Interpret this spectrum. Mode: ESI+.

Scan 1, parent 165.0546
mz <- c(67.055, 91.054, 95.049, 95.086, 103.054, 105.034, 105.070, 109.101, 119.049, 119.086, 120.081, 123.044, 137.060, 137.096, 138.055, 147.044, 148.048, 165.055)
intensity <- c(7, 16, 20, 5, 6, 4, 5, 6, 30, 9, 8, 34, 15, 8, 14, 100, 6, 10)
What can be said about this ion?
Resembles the [M+H-H2O]+ spectrum of 3,4-dihydroxyphenylglycol (OCC(O)c1ccc(O)c(O)c1, m/z 153.0546); the precursor differs by +C. 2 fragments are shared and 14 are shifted. That gives C9H9O3+. The formula is firmer than the structure. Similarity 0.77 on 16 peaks. RT 0.2 min.
Assigned peaks: m/z 165.055 precursor | m/z 147.044 C9H7O2+ (loss of H2O) | m/z 137.060 C8H9O2+ (loss of CO) | m/z 123.044 C7H7O2+ (loss of C2H2O) | m/z 119.049 C8H7O+ (loss of CH2O2) | m/z 105.034 C7H5O+ (loss of C2H4O2) | m/z 95.049 C6H7O+ (loss of C3H2O2) | m/z 91.054 C7H7+ (loss of C2H2O3)

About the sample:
MS platform: Q Exactive
Study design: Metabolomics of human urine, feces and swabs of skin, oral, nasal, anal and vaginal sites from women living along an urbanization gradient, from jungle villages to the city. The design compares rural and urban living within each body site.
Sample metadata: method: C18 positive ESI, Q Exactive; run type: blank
Study: Amerindians UrbanizationGradient
Tags: feces, urine, skin, urban
Accession: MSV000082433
